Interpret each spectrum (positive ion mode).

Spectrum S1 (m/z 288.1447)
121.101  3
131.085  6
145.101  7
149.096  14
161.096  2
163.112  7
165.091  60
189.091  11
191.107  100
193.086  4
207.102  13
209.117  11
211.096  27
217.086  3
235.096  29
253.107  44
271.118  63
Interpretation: Ion C13H22NO6+, likely [M+NH4]+ of C13H18O6; structure open. Confidence 0.99. RT = 321 s.
Annotated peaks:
- 131.085 C10H11+ (loss of C3H11NO6)
- 145.101 C11H13+ (loss of C2H9NO6)
- 149.096 C10H13O+ (loss of C3H9NO5)
- 163.112 C11H15O+ (loss of C2H7NO5)
- 165.091 C10H13O2+ (loss of C3H9NO4)
- 189.091 C12H13O2+ (loss of CH9NO4)
- 191.107 C12H15O2+ (loss of CH7NO4)
- 193.086 C11H13O3+ (loss of C2H9NO3)
- 207.102 C12H15O3+ (loss of CH7NO3)
- 209.117 C12H17O3+ (loss of CH5NO3)
- 211.096 C11H15O4+ (loss of C2H7NO2)
- 235.096 C13H15O4+ (loss of 2 H2O + NH3)
- 253.107 C13H17O5+ (loss of H2O + NH3)
- 271.118 C13H19O6+ (loss of NH3)

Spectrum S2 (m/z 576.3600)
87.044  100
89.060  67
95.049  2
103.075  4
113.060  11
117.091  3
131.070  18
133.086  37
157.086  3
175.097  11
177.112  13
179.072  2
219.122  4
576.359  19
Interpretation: Ion C25H54NO13+, likely [M+NH4]+ of C25H50O13; structure open. Confidence 0.96. RT = 322 s.
Annotated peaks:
- 87.044 C4H7O2+
- 89.060 C4H9O2+
- 103.075 C5H11O2+
- 113.060 C6H9O2+
- 131.070 C6H11O3+
- 133.086 C6H13O3+
- 175.097 C8H15O4+
- 177.112 C8H17O4+
- 219.122 C10H19O5+
- 576.359 precursor
Possible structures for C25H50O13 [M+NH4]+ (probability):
- COCCOCCOCCOCCOCCOCCOCCOCCOCCOCCOCCC(=O)OC, p=0.05
- OCCOCCOCCOCCOCCOCCOCCOCCOCCOCCOCCOCC1CO1, p=0.05
- CCOC(=O)CCOCCOCCOCCOCCOCCOCCOCCOCCOCCOCCO, p=0.05
- COCCOCCOCCOCCOCCOCCOCCOCCOCCOCCOCCOC(C)=O, p=0.03
- something else, p=0.82

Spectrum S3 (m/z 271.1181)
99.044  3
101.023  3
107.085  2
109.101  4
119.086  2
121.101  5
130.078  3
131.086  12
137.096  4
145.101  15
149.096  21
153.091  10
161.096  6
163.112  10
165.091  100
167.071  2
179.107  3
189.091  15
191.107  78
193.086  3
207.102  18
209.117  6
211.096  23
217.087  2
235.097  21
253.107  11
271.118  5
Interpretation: Composition C13H19O6+; not identified further. Confidence 0.99. May be an in-source fragment of S1. RT = 322 s.
Annotated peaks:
- 109.101 C8H13+ (loss of C5H6O6)
- 121.101 C9H13+ (loss of C4H6O6)
- 131.086 C10H11+ (loss of C3H8O6)
- 137.096 C9H13O+ (loss of C4H6O5)
- 145.101 C11H13+ (loss of C2H6O6)
- 149.096 C10H13O+ (loss of C3H6O5)
- 153.091 C9H13O2+ (loss of C4H6O4)
- 161.096 C11H13O+ (loss of C2H6O5)
- 163.112 C11H15O+ (loss of C2H4O5)
- 165.091 C10H13O2+ (loss of C3H6O4)
- 189.091 C12H13O2+ (loss of CH6O4)
- 191.107 C12H15O2+ (loss of CH4O4)
- 207.102 C12H15O3+ (loss of CH2O2 + H2O)
- 209.117 C12H17O3+ (loss of CH2O3)
- 211.096 C11H15O4+ (loss of C2H4O2)
- 235.097 C13H15O4+ (loss of 2 H2O)
- 253.107 C13H17O5+ (loss of H2O)
- 271.118 precursor

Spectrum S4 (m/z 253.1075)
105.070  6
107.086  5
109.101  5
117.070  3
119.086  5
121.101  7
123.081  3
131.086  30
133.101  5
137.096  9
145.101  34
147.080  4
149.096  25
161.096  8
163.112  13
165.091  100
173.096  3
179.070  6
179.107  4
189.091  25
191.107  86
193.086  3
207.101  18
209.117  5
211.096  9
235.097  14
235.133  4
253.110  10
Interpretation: Composition C13H17O5+; not identified further. Confidence 1.00. May be an in-source fragment of S1. RT = 323 s.
Annotated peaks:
- 105.070 C8H9+ (loss of C5H8O5)
- 107.086 C8H11+ (loss of C5H6O5)
- 109.101 C8H13+ (loss of C5H4O5)
- 119.086 C9H11+ (loss of C4H6O5)
- 121.101 C9H13+ (loss of C4H4O5)
- 131.086 C10H11+ (loss of C3H6O5)
- 133.101 C10H13+ (loss of C3H4O5)
- 137.096 C9H13O+ (loss of C4H4O4)
- 145.101 C11H13+ (loss of C2H4O5)
- 149.096 C10H13O+ (loss of C3H4O4)
- 161.096 C11H13O+ (loss of C2H4O4)
- 163.112 C11H15O+ (loss of C2H2O4)
- 165.091 C10H13O2+ (loss of C3H4O3)
- 179.070 C10H11O3+ (loss of C3H6O2)
- 179.107 C11H15O2+ (loss of C2H2O3)
- 189.091 C12H13O2+ (loss of CH2O2 + H2O)
- 191.107 C12H15O2+ (loss of CH2O3)
- 207.101 C12H15O3+ (loss of CH2O2)
- 209.117 C12H17O3+ (loss of CO2)
- 211.096 C11H15O4+ (loss of C2H2O)
- 235.097 C13H15O4+ (loss of H2O)
- 253.110 precursor

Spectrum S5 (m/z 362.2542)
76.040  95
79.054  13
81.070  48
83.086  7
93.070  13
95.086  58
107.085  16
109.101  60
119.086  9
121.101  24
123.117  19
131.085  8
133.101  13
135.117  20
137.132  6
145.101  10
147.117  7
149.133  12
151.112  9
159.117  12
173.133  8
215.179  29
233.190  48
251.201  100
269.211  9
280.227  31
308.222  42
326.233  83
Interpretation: Ion C18H36NO6+, likely [M+H]+ of C18H35NO6; structure open. Likely class: Carboxylic acids and derivatives. Confidence 0.99. RT = 327 s.
Annotated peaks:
- 76.040 C2H6NO2+
- 79.054 C6H7+
- 81.070 C6H9+
- 83.086 C6H11+
- 93.070 C7H9+
- 95.086 C7H11+
- 107.085 C8H11+
- 109.101 C8H13+
- 119.086 C9H11+
- 121.101 C9H13+
- 123.117 C9H15+
- 131.085 C10H11+
- 133.101 C10H13+
- 135.117 C10H15+
- 137.132 C10H17+
- 145.101 C11H13+
- 147.117 C11H15+
- 149.133 C11H17+
- 151.112 C10H15O+
- 159.117 C12H15+
- 173.133 C13H17+ (loss of C5H19NO6)
- 215.179 C16H23+ (loss of C2H13NO6)
- 233.190 C16H25O+ (loss of C2H11NO5)
- 251.201 C16H27O2+ (loss of C2H9NO4)
- 269.211 C16H29O3+ (loss of C2H7NO3)
- 280.227 C17H30NO2+ (loss of CH6O4)
- 308.222 C18H30NO3+ (loss of 3 H2O)
- 326.233 C18H32NO4+ (loss of 2 H2O)
Possible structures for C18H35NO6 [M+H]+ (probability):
- O=C(O)CNC(=O)CCCCCCCC(O)C(O)CCCCCCO (in silico), p=0.16
- something else, p=0.84

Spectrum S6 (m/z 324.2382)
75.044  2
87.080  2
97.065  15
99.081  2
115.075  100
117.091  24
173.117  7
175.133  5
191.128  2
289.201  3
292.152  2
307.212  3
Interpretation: Ion C15H34NO6+, likely [M+NH4]+ of C15H30O6; structure open. Confidence 0.99. RT = 331 s.
Annotated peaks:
- 97.065 C6H9O+
- 115.075 C6H11O2+
- 117.091 C6H13O2+
- 173.117 C9H17O3+ (loss of C6H17NO3)
- 175.133 C9H19O3+ (loss of C6H15NO3)

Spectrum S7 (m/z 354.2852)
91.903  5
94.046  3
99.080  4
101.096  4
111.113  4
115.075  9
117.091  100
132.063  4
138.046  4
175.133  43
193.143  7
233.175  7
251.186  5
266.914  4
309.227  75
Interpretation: Ion C17H40NO6+, likely [M+NH4]+ of C17H36O6; structure open. Likely class: Organooxygen compounds. Confidence 0.98. RT = 331 s.
Annotated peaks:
- 101.096 C6H13O+
- 115.075 C6H11O2+
- 117.091 C6H13O2+
- 175.133 C9H19O3+ (loss of C8H21NO3)
- 193.143 C9H21O4+ (loss of C8H19NO2)
- 251.186 C12H27O5+ (loss of C5H13NO)
- 309.227 C15H33O6+ (loss of C2H7N)
Possible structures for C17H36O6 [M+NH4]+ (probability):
- CCOCC(C)OCC(C)OCC(C)OCC(C)OCC(C)O, p=0.43
- CCOC(C)COC(C)COC(C)COC(C)COC(C)CO, p=0.11
- CCOCCCOCCCOCCCOCCCOCCCO (in silico), p=0.03
- something else, p=0.43

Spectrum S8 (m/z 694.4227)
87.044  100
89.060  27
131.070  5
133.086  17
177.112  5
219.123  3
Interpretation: Ion C30H64NO16+, likely [M+NH4]+ of C30H60O16; structure open. Likely class: Organooxygen compounds. Confidence 0.98. RT = 332 s.
Annotated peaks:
- 87.044 C4H7O2+
- 89.060 C4H9O2+
- 131.070 C6H11O3+
- 133.086 C6H13O3+
- 177.112 C8H17O4+
Possible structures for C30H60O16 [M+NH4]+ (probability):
- CC(=O)OCCOCCOCCOCCOCCOCCOCCOCCOCCOCCOCCOCCOCCOCCO (in silico), p=0.18
- something else, p=0.82

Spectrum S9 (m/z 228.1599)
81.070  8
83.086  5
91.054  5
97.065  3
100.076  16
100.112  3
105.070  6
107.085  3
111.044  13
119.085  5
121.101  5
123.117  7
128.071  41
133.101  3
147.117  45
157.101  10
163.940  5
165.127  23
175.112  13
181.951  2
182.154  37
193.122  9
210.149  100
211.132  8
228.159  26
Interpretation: Composition C12H22NO3+; not identified further. Confidence 1.00. RT = 333 s.
Annotated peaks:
- 81.070 C6H9+ (loss of C6H13NO3)
- 83.086 C6H11+ (loss of C6H11NO3)
- 91.054 C7H7+ (loss of C5H15NO3)
- 100.076 C5H10NO+ (loss of C7H12O2)
- 105.070 C8H9+ (loss of C4H13NO3)
- 111.044 C6H7O2+ (loss of C6H15NO)
- 119.085 C9H11+ (loss of C3H11NO3)
- 121.101 C9H13+ (loss of C3H9NO3)
- 123.117 C9H15+ (loss of C3H7NO3)
- 128.071 C6H10NO2+ (loss of C6H12O)
- 147.117 C11H15+ (loss of CH7NO3)
- 157.101 C12H13+ (loss of H9NO3)
- 165.127 C11H17O+ (loss of CH5NO2)
- 175.112 C12H15O+ (loss of 2 H2O + NH3)
- 182.154 C11H20NO+ (loss of CH2O2)
- 193.122 C12H17O2+ (loss of H2O + NH3)
- 210.149 C12H20NO2+ (loss of H2O)
- 211.132 C12H19O3+ (loss of NH3)
- 228.159 precursor

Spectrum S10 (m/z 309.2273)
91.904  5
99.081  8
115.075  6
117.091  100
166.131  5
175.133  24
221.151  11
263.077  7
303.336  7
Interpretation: Ion C15H33O6+, likely [M+H]+ of C15H32O6; structure open. Likely class: Organooxygen compounds. Confidence 0.97. RT = 335 s.
Annotated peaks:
- 99.081 C6H11O+
- 115.075 C6H11O2+ (loss of C9H22O4)
- 117.091 C6H13O2+ (loss of C9H20O4)
- 175.133 C9H19O3+ (loss of C6H14O3)
Possible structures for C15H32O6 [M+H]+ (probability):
- PPG (5), CC(O)COC(C)COC(C)COC(C)COC(C)CO, p=0.20
- OCCCOCCCOCCCOCCCOCCCO, p=0.10
- CC(O)COCC(C)OC(C)COCC(C)OC(C)CO, p=0.08
- CC(O)COC(C)COCC(C)OCC(C)OCC(C)O, p=0.05
- CC(O)COCC(C)OCC(C)OCC(C)OCC(C)O (in silico), p=0.03
- something else, p=0.54

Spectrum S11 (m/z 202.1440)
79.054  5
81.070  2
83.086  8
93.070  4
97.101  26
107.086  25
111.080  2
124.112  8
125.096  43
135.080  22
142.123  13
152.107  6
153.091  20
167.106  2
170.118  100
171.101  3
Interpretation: Composition C10H20NO3+; not identified further. Likely class: Fatty Acyls. Confidence 1.00. RT = 337 s.
Annotated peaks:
- 79.054 C6H7+ (loss of C4H13NO3)
- 83.086 C6H11+ (loss of C4H9NO3)
- 97.101 C7H13+ (loss of C3H7NO3)
- 107.086 C8H11+ (loss of C2H9NO3)
- 124.112 C8H14N+ (loss of C2H6O3)
- 125.096 C8H13O+ (loss of C2H7NO2)
- 135.080 C9H11O+ (loss of CH9NO2)
- 142.123 C8H16NO+ (loss of C2H4O2)
- 152.107 C9H14NO+ (loss of CH6O2)
- 153.091 C9H13O2+ (loss of CH7NO)
- 170.118 C9H16NO2+ (loss of CH4O)

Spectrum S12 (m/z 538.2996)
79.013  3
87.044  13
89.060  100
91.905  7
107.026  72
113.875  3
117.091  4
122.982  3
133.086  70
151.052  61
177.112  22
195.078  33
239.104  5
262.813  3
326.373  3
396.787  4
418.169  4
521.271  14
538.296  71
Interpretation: Ion C22H49ClNO11+, likely [M+NH4]+ of C22H45ClO11; structure open. Likely class: Organooxygen compounds. Confidence 0.96. RT = 338 s.
Annotated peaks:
- 87.044 C4H7O2+
- 89.060 C4H9O2+
- 107.026 C4H8ClO+
- 117.091 C6H13O2+
- 133.086 C6H13O3+
- 151.052 C6H12ClO2+
- 177.112 C8H17O4+
- 195.078 C8H16ClO3+
- 239.104 C10H20ClO4+
- 521.271 C22H46ClO11+ (loss of NH3)
- 538.296 precursor
Possible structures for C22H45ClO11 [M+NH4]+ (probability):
- OCCOCCOCCOCCOCCOCCOCCOCCOCCOCCOCCCl, p=0.46
- something else, p=0.54

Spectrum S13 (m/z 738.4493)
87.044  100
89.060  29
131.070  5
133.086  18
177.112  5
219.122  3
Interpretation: Ion C32H68NO17+, likely [M+NH4]+ of C32H64O17; structure open. Likely class: Organooxygen compounds. Confidence 0.96. RT = 338 s.
Annotated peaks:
- 87.044 C4H7O2+
- 89.060 C4H9O2+
- 131.070 C6H11O3+
- 133.086 C6H13O3+
- 177.112 C8H17O4+
Possible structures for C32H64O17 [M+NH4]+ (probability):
- CC(=O)OCCOCCOCCOCCOCCOCCOCCOCCOCCOCCOCCOCCOCCOCCOCCO, p=0.44
- something else, p=0.56

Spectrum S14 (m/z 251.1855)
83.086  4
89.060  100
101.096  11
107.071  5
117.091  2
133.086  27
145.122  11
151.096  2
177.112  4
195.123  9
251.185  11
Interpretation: Tetraethyleneglycol monobutyl ether, C12H26O5, [M+H]+, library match (level 2). SMILES CCCCOCCOCCOCCOCCO. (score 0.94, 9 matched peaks). RT = 339 s.
Annotated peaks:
- 83.086 C6H11+ (loss of C6H16O5)
- 89.060 C4H9O2+ (*CCOCCO)
- 101.096 C6H13O+ (*CCOCCCC)
- 107.071 C4H11O3+ (*OCCOCCO)
- 117.091 C6H13O2+ (*OCCOCCCC)
- 133.086 C6H13O3+ (*CCOCCOCCO)
- 145.122 C8H17O2+ (*CCOCCOCCCC)
- 151.096 C6H15O4+ (*OCCOCCOCCO)
- 177.112 C8H17O4+ (*CCOCCOCCOCCO)
- 195.123 C8H19O5+ (*OCCOCCOCCOCCO)
- 251.185 precursor

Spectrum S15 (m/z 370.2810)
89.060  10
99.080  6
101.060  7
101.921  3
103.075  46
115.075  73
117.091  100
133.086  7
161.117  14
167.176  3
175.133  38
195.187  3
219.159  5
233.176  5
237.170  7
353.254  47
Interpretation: Ion C17H40NO7+, likely [M+NH4]+ of C17H36O7; structure open. Likely class: Organooxygen compounds. Confidence 0.99. RT = 341 s.
Annotated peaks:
- 89.060 C4H9O2+
- 99.080 C6H11O+
- 101.060 C5H9O2+
- 103.075 C5H11O2+
- 115.075 C6H11O2+
- 117.091 C6H13O2+
- 133.086 C6H13O3+
- 161.117 C8H17O3+
- 175.133 C9H19O3+ (loss of C8H21NO4)
- 237.170 C11H25O5+ (loss of C6H15NO2)
- 353.254 C17H37O7+ (loss of NH3)

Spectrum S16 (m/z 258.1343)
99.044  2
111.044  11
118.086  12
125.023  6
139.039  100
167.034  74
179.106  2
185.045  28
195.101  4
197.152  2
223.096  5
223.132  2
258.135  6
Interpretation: Ion C12H20NO5+, likely [M+NH4]+ of C12H16O5; structure open. Confidence 0.97. RT = 342 s.
Annotated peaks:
- 111.044 C6H7O2+ (loss of C6H13NO3)
- 125.023 C6H5O3+ (loss of C6H15NO2)
- 139.039 C7H7O3+ (loss of C5H13NO2)
- 185.045 C8H9O5+ (loss of C4H11N)
- 195.101 C11H15O3+ (loss of CH5NO2)
- 223.096 C12H15O4+ (loss of H2O + NH3)
- 258.135 precursor

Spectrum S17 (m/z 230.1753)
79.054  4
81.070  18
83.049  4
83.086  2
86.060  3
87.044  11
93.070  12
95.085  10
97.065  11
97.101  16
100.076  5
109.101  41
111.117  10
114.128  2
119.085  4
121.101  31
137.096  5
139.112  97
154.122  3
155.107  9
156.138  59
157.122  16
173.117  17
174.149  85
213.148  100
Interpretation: Composition C12H24NO3+; not identified further. Confidence 0.99. RT = 345 s.
Annotated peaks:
- 81.070 C6H9+ (loss of C6H15NO3)
- 83.049 C5H7O+ (loss of C7H17NO2)
- 87.044 C4H7O2+ (loss of C8H17NO)
- 93.070 C7H9+ (loss of C5H15NO3)
- 95.085 C7H11+ (loss of C5H13NO3)
- 97.065 C6H9O+ (loss of C6H15NO2)
- 97.101 C7H13+ (loss of C5H11NO3)
- 100.076 C5H10NO+ (loss of C7H14O2)
- 109.101 C8H13+ (loss of C4H11NO3)
- 111.117 C8H15+ (loss of C4H9NO3)
- 119.085 C9H11+ (loss of C3H13NO3)
- 121.101 C9H13+ (loss of C3H11NO3)
- 137.096 C9H13O+ (loss of C3H11NO2)
- 139.112 C9H15O+ (loss of C3H9NO2)
- 155.107 C9H15O2+ (loss of C3H9NO)
- 156.138 C9H18NO+ (loss of C3H6O2)
- 157.122 C9H17O2+ (loss of C3H7NO)
- 173.117 C9H17O3+ (loss of C3H7N)
- 174.149 C9H20NO2+ (loss of C3H4O)
- 213.148 C12H21O3+ (loss of NH3)

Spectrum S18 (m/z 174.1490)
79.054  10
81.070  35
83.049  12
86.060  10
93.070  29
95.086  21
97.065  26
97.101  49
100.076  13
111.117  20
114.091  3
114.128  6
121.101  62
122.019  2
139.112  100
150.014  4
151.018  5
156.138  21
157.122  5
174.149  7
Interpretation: Composition C9H20NO2+; not identified further. Likely class: Fatty Acyls. Confidence 1.00. May be an in-source fragment of S17. RT = 346 s.
Annotated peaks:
- 79.054 C6H7+ (loss of C3H13NO2)
- 81.070 C6H9+ (loss of C3H11NO2)
- 83.049 C5H7O+ (loss of C4H13NO)
- 86.060 C4H8NO+ (loss of C5H12O)
- 93.070 C7H9+ (loss of C2H11NO2)
- 95.086 C7H11+ (loss of C2H9NO2)
- 97.065 C6H9O+ (loss of C3H11NO)
- 97.101 C7H13+ (loss of C2H7NO2)
- 100.076 C5H10NO+ (loss of C4H10O)
- 111.117 C8H15+ (loss of CH5NO2)
- 114.128 C7H16N+ (loss of C2H4O2)
- 121.101 C9H13+ (loss of 2 H2O + NH3)
- 139.112 C9H15O+ (loss of H2O + NH3)
- 156.138 C9H18NO+ (loss of H2O)
- 157.122 C9H17O2+ (loss of NH3)
- 174.149 precursor

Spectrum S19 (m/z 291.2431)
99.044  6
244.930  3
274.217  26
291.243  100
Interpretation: Ion C18H31N2O+, likely [M+H]+ of C18H30N2O; structure open. Confidence 0.90. RT = 348 s.
Annotated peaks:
- 274.217 C18H28NO+ (loss of NH3)
- 291.243 precursor

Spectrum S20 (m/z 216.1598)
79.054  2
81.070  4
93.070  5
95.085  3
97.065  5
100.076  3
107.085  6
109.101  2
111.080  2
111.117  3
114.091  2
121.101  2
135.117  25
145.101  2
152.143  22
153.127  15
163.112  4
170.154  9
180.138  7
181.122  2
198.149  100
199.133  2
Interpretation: Ion C11H22NO3+, likely [M+H]+ of C11H21NO3; structure open. Confidence 1.00. RT = 350 s.
Annotated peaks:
- 93.070 C7H9+ (loss of C4H13NO3)
- 97.065 C6H9O+ (loss of C5H13NO2)
- 107.085 C8H11+ (loss of C3H11NO3)
- 135.117 C10H15+ (loss of CH7NO3)
- 152.143 C10H18N+ (loss of CH2O2 + H2O)
- 153.127 C10H17O+ (loss of CH5NO2)
- 163.112 C11H15O+ (loss of 2 H2O + NH3)
- 170.154 C10H20NO+ (loss of CH2O2)
- 180.138 C11H18NO+ (loss of 2 H2O)
- 198.149 C11H20NO2+ (loss of H2O)
Possible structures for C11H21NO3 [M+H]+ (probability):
- 11-amino-11-oxoundecanoic acid, NC(=O)CCCCCCCCCC(=O)O (in silico), p=0.19
- 11-amino-2-oxoundecanoic acid, NCCCCCCCCCC(=O)C(=O)O, p=0.03
- something else, p=0.78

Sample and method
MS platform: Q Exactive
Study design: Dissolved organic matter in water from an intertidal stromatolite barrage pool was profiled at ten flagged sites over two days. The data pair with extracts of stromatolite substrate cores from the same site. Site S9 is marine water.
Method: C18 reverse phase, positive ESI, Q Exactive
Run type: blank
Study: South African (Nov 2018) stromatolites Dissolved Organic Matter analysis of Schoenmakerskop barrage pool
